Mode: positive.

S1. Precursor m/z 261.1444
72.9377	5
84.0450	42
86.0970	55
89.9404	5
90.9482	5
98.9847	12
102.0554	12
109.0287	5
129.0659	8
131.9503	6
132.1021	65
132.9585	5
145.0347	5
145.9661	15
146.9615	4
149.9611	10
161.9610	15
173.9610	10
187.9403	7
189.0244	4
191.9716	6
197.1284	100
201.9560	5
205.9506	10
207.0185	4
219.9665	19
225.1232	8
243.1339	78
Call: C11H21N2O5+; most likely C11H20N2O5 as [M+H]+. No structure assigned. Class: Carboxylic acids and derivatives. (p = 0.95). It comes off at 175 s.
Structure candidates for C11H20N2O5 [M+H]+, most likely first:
  32% Glu-Leu, CC(C)CC(NC(=O)C(N)CCC(=O)O)C(=O)O
  6% glutamylisoleucine, CCC(C)C(NC(=O)C(N)CCC(=O)O)C(=O)O
  62% not listed
Peaks:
  243.1339 C11H19N2O4+ loss of H2O
  225.1232 C11H17N2O3+ loss of 2 H2O
  197.1284 C10H17N2O2+ loss of CH2O2 + H2O
  132.1021 C6H14NO2+
  129.0659 C5H9N2O2+
  109.0287 C6H5O2+
  102.0554 C4H8NO2+
  86.0970 C5H12N+
  84.0450 C4H6NO+

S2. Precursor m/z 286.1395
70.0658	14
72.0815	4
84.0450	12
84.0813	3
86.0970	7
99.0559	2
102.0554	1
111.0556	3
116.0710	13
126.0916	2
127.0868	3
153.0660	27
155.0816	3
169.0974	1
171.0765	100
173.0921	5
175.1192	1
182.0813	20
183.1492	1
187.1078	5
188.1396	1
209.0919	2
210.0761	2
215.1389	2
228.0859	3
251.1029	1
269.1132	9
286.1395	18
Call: C12H20N3O5+; most likely C12H19N3O5 as [M+H]+. No structure assigned. Class: Carboxylic acids and derivatives. (p = 0.95). It comes off at 175 s.
Peaks:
  286.1395 precursor
  269.1132 C12H17N2O5+ loss of NH3
  187.1078 C8H15N2O3+ loss of C4H5NO2
  182.0813 C9H12NO3+
  173.0921 C7H13N2O3+
  171.0765 C7H11N2O3+
  153.0660 C7H9N2O2+
  116.0710 C5H10NO2+
  86.0970 C5H12N+
  84.0450 C4H6NO+
  70.0658 C4H8N+

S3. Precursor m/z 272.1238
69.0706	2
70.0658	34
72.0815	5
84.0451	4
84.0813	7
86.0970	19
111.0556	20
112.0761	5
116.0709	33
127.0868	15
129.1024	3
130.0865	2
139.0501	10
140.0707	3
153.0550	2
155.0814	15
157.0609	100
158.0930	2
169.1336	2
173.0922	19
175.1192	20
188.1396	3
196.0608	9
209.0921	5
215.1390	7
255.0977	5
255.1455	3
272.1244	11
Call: C11H18N3O5+; most likely C11H17N3O5 as [M+H]+. No structure assigned. Class: Carboxylic acids and derivatives. (p = 0.96). It comes off at 175 s.
Peaks:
  272.1244 precursor
  255.0977 C11H15N2O5+ loss of NH3
  209.0921 C10H13N2O3+ loss of CH5NO2
  196.0608 C9H10NO4+ loss of C2H8N2O
  173.0922 C7H13N2O3+ loss of C4H5NO2
  157.0609 C6H9N2O3+
  155.0814 C7H11N2O2+
  139.0501 C6H7N2O2+
  127.0868 C6H11N2O+
  116.0709 C5H10NO2+
  112.0761 C6H10NO+
  111.0556 C5H7N2O+
  86.0970 C5H12N+
  84.0813 C5H10N+
  84.0451 C4H6NO+
  72.0815 C4H10N+
  70.0658 C4H8N+

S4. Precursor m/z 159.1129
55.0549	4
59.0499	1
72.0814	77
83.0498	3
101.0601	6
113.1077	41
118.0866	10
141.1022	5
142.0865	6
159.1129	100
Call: C7H15N2O2+; most likely C7H14N2O2 as [M+H]+. No structure assigned. Class: Carboxylic acids and derivatives. (p = 0.98). It comes off at 175 s.
Structure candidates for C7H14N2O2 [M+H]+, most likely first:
  16% CC(=N)NC(C(=O)O)C(C)C (in silico)
  84% not listed
Peaks:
  159.1129 precursor
  142.0865 C7H12NO2+ loss of NH3
  141.1022 C7H13N2O+ loss of H2O
  118.0866 C5H12NO2+ loss of C2H3N
  113.1077 C6H13N2+ loss of CH2O2
  101.0601 C5H9O2+ loss of C2H6N2
  72.0814 C4H10N+ loss of C3H5NO2
  55.0549 C4H7+

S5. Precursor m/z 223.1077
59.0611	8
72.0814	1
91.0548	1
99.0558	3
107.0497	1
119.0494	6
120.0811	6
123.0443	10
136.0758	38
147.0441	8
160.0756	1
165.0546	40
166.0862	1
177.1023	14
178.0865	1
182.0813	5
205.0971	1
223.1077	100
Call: C11H15N2O3+; most likely C11H14N2O3 as [M+H]+. No structure assigned. Class: Carboxylic acids and derivatives. (p = 0.99). It comes off at 175 s.
Structure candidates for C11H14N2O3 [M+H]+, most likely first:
  11% CC(=N)NC(Cc1ccc(O)cc1)C(=O)O (in silico)
  89% not listed
Peaks:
  223.1077 precursor
  182.0813 C9H12NO3+ loss of C2H3N
  177.1023 C10H13N2O+ loss of CH2O2
  165.0546 C9H9O3+ loss of C2H6N2
  147.0441 C9H7O2+ loss of C2H8N2O
  136.0758 C8H10NO+ loss of C3H5NO2
  123.0443 C7H7O2+
  120.0811 C8H10N+
  119.0494 C8H7O+
  99.0558 C4H7N2O+
  59.0611 C2H7N2+

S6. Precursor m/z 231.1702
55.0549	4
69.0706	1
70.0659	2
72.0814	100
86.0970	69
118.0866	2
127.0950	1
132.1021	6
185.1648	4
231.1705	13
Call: ValylIsoleucine, C11H22N2O3, [M+H]+, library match (level 2). SMILES CCC(C)C(NC(=O)C(N)C(C)C)C(=O)O Stereochemistry is not determined. (Organic acids and derivatives / Carboxylic acids and derivatives). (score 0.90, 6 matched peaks). It comes off at 175 s.
Peaks:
  231.1705 precursor
  185.1648 C10H21N2O+ loss of CH2O2
  132.1021 C6H14NO2+ loss of C5H9NO
  86.0970 C5H12N+
  72.0814 C4H10N+
  70.0659 C4H8N+
  55.0549 C4H7+

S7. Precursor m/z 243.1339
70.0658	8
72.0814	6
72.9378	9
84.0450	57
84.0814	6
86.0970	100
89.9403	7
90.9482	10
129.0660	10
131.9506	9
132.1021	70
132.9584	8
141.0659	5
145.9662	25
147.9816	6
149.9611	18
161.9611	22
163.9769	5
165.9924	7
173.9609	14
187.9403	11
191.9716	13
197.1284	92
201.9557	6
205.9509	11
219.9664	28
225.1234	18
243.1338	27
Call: Ion formula C11H19N2O4+; adduct and structure open. Class: Carboxylic acids and derivatives. (p = 1.00). It comes off at 176 s.
Structure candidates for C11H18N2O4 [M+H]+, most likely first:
  22% Pyroglutamylleucine, CC(C)CC(NC(=O)C1CCC(=O)N1)C(=O)O
  6% CC(C)CC1NC(=O)C(CCC(=O)O)NC1=O
  3% PyroglutamylIsoleucine, CCC(C)C(NC(=O)C1CCC(=O)N1)C(=O)O
  69% not listed
Peaks:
  243.1338 precursor
  225.1234 C11H17N2O3+ loss of H2O
  197.1284 C10H17N2O2+ loss of CH2O2
  141.0659 C6H9N2O2+
  132.1021 C6H14NO2+
  129.0660 C5H9N2O2+
  86.0970 C5H12N+
  84.0814 C5H10N+
  84.0450 C4H6NO+
  72.0814 C4H10N+
  70.0658 C4H8N+

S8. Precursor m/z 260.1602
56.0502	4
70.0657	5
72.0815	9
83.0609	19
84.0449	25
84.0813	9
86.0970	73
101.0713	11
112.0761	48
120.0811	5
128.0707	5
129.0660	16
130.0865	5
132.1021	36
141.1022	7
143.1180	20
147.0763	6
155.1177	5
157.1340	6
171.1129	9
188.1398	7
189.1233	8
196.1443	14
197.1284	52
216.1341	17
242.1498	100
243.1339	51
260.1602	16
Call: C11H22N3O4+; most likely C11H21N3O4 as [M+H]+. No structure assigned. Class: Carboxylic acids and derivatives. (p = 0.95). It comes off at 176 s.
Structure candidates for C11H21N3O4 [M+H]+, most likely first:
  10% Gln-Ile, CCC(C)C(NC(=O)C(N)CCC(N)=O)C(=O)O
  6% Gln-Leu, CC(C)CC(NC(=O)C(N)CCC(N)=O)C(=O)O
  84% not listed
Peaks:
  260.1602 precursor
  243.1339 C11H19N2O4+ loss of NH3
  242.1498 C11H20N3O3+ loss of H2O
  216.1341 C9H18N3O3+ loss of C2H4O
  197.1284 C10H17N2O2+ loss of CH5NO2
  196.1443 C10H18N3O+ loss of CH2O2 + H2O
  189.1233 C8H17N2O3+ loss of C3H5NO
  188.1398 C8H18N3O2+ loss of C3H4O2
  171.1129 C8H15N2O2+ loss of C3H7NO2
  157.1340 C8H17N2O+
  155.1177 C8H15N2O+
  147.0763 C5H11N2O3+
  143.1180 C7H15N2O+
  141.1022 C7H13N2O+
  132.1021 C6H14NO2+
  130.0865 C6H12NO2+
  129.0660 C5H9N2O2+
  128.0707 C6H10NO2+
  120.0811 C8H10N+
  112.0761 C6H10NO+
  101.0713 C4H9N2O+
  86.0970 C5H12N+
  84.0813 C5H10N+
  84.0449 C4H6NO+
  83.0609 C4H7N2+
  72.0815 C4H10N+
  70.0657 C4H8N+
  56.0502 C3H6N+

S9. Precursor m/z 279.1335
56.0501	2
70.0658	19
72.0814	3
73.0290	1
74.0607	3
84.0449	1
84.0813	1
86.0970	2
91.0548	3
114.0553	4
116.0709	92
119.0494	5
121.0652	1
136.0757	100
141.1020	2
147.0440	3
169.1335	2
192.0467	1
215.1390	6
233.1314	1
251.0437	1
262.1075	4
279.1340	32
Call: C14H19N2O4+; most likely C14H18N2O4 as [M+H]+. No structure assigned. Class: Carboxylic acids and derivatives. (p = 0.99). It comes off at 177 s.
Structure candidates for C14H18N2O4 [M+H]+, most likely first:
  30% tyrosyl-proline, NC(Cc1ccc(O)cc1)C(=O)N1CCCC1C(=O)O
  70% not listed
Peaks:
  279.1340 precursor
  262.1075 C14H16NO4+ loss of NH3
  136.0757 C8H10NO+
  119.0494 C8H7O+
  116.0709 C5H10NO2+
  70.0658 C4H8N+

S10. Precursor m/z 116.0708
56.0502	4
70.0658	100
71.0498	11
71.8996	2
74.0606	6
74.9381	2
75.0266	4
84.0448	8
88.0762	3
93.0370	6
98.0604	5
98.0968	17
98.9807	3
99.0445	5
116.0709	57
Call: Ion formula C5H10NO2+; adduct and structure open. May be an in-source fragment. (p = 1.00). It comes off at 177 s.
Peaks:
  116.0709 precursor
  99.0445 C5H7O2+ loss of NH3
  98.0604 C5H8NO+ loss of H2O
  84.0448 C4H6NO+ loss of CH4O
  74.0606 C3H8NO+ loss of C2H2O
  71.0498 C4H7O+ loss of CH3NO
  70.0658 C4H8N+ loss of CH2O2

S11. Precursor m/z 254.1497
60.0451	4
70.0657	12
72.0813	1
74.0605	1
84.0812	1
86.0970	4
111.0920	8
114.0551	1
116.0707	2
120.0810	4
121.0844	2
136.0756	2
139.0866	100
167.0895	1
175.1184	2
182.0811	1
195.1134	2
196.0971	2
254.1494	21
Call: Best ion formula, uncertain: C12H20N3O3+. (p = 0.68). It comes off at 178 s.
Peaks:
  254.1494 precursor
  139.0866 C7H11N2O+
  120.0810 C8H10N+
  111.0920 C6H11N2+
  86.0970 C5H12N+
  70.0657 C4H8N+

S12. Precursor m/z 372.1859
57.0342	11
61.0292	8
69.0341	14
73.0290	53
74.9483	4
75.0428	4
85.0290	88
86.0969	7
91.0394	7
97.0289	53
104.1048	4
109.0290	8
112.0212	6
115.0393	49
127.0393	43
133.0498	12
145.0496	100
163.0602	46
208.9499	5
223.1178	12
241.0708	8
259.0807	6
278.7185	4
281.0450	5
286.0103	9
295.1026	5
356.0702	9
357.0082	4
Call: C14H30NO10+; most likely C14H26O10 as [M+NH4]+. No structure assigned. Class: Organooxygen compounds. (p = 0.90). It comes off at 181 s.
Structure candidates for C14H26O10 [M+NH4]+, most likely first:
  8% CCCOC1OC(COC2OCC(O)C(O)C2O)C(O)C(O)C1O
  4% CC(C)OC1OC(COC2OCC(O)C(O)C2O)C(O)C(O)C1O
  3% CC(C)OC1OC(COC2OCC(O)(CO)C2O)C(O)C(O)C1O
  85% not listed
Peaks:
  295.1026 C11H19O9+ loss of C3H11NO
  241.0708 C11H13O6+
  223.1178 C9H19O6+
  163.0602 C6H11O5+
  145.0496 C6H9O4+
  133.0498 C5H9O4+
  127.0393 C6H7O3+
  115.0393 C5H7O3+
  109.0290 C6H5O2+
  97.0289 C5H5O2+
  91.0394 C3H7O3+
  85.0290 C4H5O2+
  73.0290 C3H5O2+
  69.0341 C4H5O+
  61.0292 C2H5O2+
  57.0342 C3H5O+

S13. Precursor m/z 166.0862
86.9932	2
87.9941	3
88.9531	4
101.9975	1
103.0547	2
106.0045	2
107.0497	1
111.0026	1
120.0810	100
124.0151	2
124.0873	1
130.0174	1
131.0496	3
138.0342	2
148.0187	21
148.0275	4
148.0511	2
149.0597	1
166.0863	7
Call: C9H12NO2+; most likely C9H11NO2 as [M+H]+. No structure assigned. Class: Carboxylic acids and derivatives. (p = 0.98). It comes off at 197 s.
Structure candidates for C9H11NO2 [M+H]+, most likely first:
  46% Phenylalanine, NC(Cc1ccccc1)C(=O)O
  54% not listed
Peaks:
  166.0863 precursor
  120.0810 C8H10N+ loss of CH2O2

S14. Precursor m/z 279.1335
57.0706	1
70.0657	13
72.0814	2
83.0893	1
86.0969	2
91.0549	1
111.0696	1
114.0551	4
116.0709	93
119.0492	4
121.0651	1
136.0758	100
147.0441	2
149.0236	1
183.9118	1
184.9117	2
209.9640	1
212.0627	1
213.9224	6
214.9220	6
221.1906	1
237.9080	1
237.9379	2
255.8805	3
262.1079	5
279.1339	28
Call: C14H19N2O4+; most likely C14H18N2O4 as [M+H]+. No structure assigned. Class: Carboxylic acids and derivatives. (p = 0.99). It comes off at 280 s.
Structure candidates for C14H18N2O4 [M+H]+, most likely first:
  30% tyrosyl-proline, NC(Cc1ccc(O)cc1)C(=O)N1CCCC1C(=O)O
  70% not listed
Peaks:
  279.1339 precursor
  262.1079 C14H16NO4+ loss of NH3
  136.0758 C8H10NO+
  119.0492 C8H7O+
  116.0709 C5H10NO2+
  114.0551 C5H8NO2+
  70.0657 C4H8N+

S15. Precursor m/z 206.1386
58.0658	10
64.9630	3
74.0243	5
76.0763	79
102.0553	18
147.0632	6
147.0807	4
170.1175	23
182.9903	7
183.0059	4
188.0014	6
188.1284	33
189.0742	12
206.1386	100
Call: Level 3: C9H19NO4 | [M+H]+ | Dexpanthenol or isomer | CC(C)(CO)C(O)C(=O)NCCCO. Compound class: Lipids and lipid-like molecules > Fatty Acyls. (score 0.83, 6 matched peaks). It comes off at 298 s.
Peaks:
  206.1386 precursor
  188.1284 C9H18NO3+ loss of H2O
  170.1175 C9H16NO2+ loss of 2 H2O
  102.0553 C4H8NO2+
  76.0763 C3H10NO+
  74.0243 C2H4NO2+
  58.0658 C3H8N+

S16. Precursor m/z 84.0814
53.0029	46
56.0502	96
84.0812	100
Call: Ion formula C5H10N+; adduct and structure open. (p = 0.91). It comes off at 299 s.
Structure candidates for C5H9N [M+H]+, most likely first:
  16% Pentanenitrile, CCCCC#N
  4% 2-methyl-3-methylideneazetidine, C=C1CNC1C
  80% not listed
Peaks:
  84.0812 precursor
  56.0502 C3H6N+ loss of C2H4

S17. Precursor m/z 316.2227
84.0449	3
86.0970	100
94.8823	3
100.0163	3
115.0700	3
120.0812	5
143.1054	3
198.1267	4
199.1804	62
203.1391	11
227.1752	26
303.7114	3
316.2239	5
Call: C15H30N3O4+; most likely C15H29N3O4 as [M+H]+. No structure assigned. Class: Polypeptides. (p = 0.99). It comes off at 299 s.
Structure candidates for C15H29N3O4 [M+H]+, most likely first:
  4% Ile-Ile-Ala, CCC(C)C(N)C(=O)NC(C(=O)NC(C)C(=O)O)C(C)CC
  4% Leu-Leu-Ala, CC(C)CC(N)C(=O)NC(CC(C)C)C(=O)NC(C)C(=O)O
  4% Ile-Leu-Ala, CCC(C)C(N)C(=O)NC(CC(C)C)C(=O)NC(C)C(=O)O
  4% Leu-Ile-Ala, CCC(C)C(NC(=O)C(N)CC(C)C)C(=O)NC(C)C(=O)O
  84% not listed
Peaks:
  316.2239 precursor
  227.1752 C12H23N2O2+ loss of C3H7NO2
  203.1391 C9H19N2O3+
  199.1804 C11H23N2O+
  120.0812 C8H10N+
  86.0970 C5H12N+

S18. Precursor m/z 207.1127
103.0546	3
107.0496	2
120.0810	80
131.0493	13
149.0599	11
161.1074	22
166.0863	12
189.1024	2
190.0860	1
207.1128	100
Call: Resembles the [M+H]+ spectrum of N-acetylphenylalanine (CC(=O)NC(Cc1ccccc1)C(=O)O, m/z 208.0968); the precursor differs by +HN -O. (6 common, 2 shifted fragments) Formula C11H14N2O2, [M+H]+. Likely change: O replaced by NH (such as acid to amide). The formula is firmer than the structure. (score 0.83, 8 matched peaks). It comes off at 310 s.
Peaks:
  207.1128 precursor
  190.0860 C11H12NO2+ loss of NH3
  189.1024 C11H13N2O+ loss of H2O
  166.0863 C9H12NO2+ loss of C2H3N
  161.1074 C10H13N2+ loss of CH2O2
  149.0599 C9H9O2+ loss of C2H6N2
  131.0493 C9H7O+ loss of C2H8N2O
  120.0810 C8H10N+ loss of C3H5NO2
  107.0496 C7H7O+
  103.0546 C8H7+

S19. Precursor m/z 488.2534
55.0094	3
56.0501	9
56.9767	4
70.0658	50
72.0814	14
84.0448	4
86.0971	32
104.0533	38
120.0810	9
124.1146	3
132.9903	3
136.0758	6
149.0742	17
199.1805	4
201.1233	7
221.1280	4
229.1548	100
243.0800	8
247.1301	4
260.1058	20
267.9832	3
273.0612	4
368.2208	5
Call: C21H38N5O6S+; most likely C21H37N5O6S as [M+H]+. No structure assigned. (p = 0.98). It comes off at 325 s.
Peaks:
  229.1548 C11H21N2O3+
  201.1233 C9H17N2O3+
  149.0742 C5H13N2OS+
  136.0758 C8H10NO+
  120.0810 C8H10N+
  104.0533 C4H10NS+
  86.0971 C5H12N+
  72.0814 C4H10N+
  70.0658 C4H8N+
  56.0501 C3H6N+

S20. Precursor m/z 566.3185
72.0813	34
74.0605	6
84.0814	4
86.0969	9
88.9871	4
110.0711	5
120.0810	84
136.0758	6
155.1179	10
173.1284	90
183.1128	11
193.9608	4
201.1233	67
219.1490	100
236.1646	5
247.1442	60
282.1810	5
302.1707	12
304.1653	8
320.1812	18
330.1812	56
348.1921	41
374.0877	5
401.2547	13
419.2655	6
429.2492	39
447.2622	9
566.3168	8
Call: C27H44N5O8+; most likely C27H43N5O8 as [M+H]+. No structure assigned. Class: Carboxylic acids and derivatives. (p = 0.99). It comes off at 331 s.
Structure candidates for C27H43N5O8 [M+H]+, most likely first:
  15% CC(C)C(NC(=O)C(N)Cc1ccccc1)C(=O)NC(C(=O)NC(C(=O)NC(C(=O)O)C(C)O)C(C)C)C(C)O (in silico)
  3% CC(C)C(NC(=O)C(NC(=O)C(NC(=O)C(NC(=O)C(N)Cc1ccccc1)C(C)C)C(C)O)C(C)O)C(=O)O (in silico)
  82% not listed
Peaks:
  566.3168 precursor
  447.2622 C23H35N4O5+
  429.2492 C22H37O8+
  348.1921 C18H26N3O4+
  330.1812 C18H24N3O3+
  247.1442 C14H19N2O2+
  236.1646 C14H22NO2+
  219.1490 C13H19N2O+
  201.1233 C9H17N2O3+
  183.1128 C9H15N2O2+
  173.1284 C8H17N2O2+
  155.1179 C8H15N2O+
  136.0758 C8H10NO+
  120.0810 C8H10N+
  110.0711 C5H8N3+
  88.9871 C2HO4+
  86.0969 C5H12N+
  84.0814 C5H10N+
  74.0605 C3H8NO+
  72.0813 C4H10N+

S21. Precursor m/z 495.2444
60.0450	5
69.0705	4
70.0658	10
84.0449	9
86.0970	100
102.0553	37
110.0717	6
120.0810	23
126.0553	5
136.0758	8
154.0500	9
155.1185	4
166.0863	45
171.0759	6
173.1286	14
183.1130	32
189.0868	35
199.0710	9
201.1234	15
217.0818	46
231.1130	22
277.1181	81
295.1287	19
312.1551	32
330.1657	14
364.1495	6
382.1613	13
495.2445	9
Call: C23H35N4O8+; most likely C23H34N4O8 as [M+H]+. No structure assigned. Class: Polypeptides. (p = 1.00). It comes off at 332 s.
Peaks:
  495.2445 precursor
  382.1613 C17H24N3O7+
  295.1287 C14H19N2O5+
  231.1130 C13H15N2O2+
  217.0818 C8H13N2O5+
  201.1234 C9H17N2O3+
  199.0710 C8H11N2O4+
  189.0868 C7H13N2O4+
  183.1130 C9H15N2O2+
  173.1286 C8H17N2O2+
  166.0863 C9H12NO2+
  155.1185 C8H15N2O+
  154.0500 C7H8NO3+
  136.0758 C8H10NO+
  126.0553 C6H8NO2+
  120.0810 C8H10N+
  110.0717 C5H8N3+
  102.0553 C4H8NO2+
  86.0970 C5H12N+
  84.0449 C4H6NO+
  70.0658 C4H8N+
  69.0705 C5H9+
  60.0450 C2H6NO+

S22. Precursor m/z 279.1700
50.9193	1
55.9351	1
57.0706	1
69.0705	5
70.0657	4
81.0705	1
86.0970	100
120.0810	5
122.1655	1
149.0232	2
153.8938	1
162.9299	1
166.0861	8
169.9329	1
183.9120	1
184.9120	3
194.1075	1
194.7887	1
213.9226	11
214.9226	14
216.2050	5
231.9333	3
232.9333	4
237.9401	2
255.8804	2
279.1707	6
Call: C15H23N2O3+; most likely C15H22N2O3 as [M+H]+. No structure assigned. Class: Carboxylic acids and derivatives. (p = 0.94). It comes off at 332 s.
Structure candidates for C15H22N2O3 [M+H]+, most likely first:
  6% H-Leu-Phe-OH, CC(C)CC(N)C(=O)NC(Cc1ccccc1)C(=O)O
  4% H-Ile-Phe, CCC(C)C(N)C(=O)NC(Cc1ccccc1)C(=O)O
  90% not listed
Peaks:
  279.1707 precursor
  166.0861 C9H12NO2+
  120.0810 C8H10N+
  86.0970 C5H12N+
  70.0657 C4H8N+
  69.0705 C5H9+

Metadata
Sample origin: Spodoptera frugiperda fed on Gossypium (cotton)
Instrument: Q Exactive
Preparation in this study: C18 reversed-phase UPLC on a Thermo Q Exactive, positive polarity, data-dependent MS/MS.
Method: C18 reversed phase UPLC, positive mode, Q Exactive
Material: larval midgut content
Dataset: Massive Cotton pos gutcontent faeces
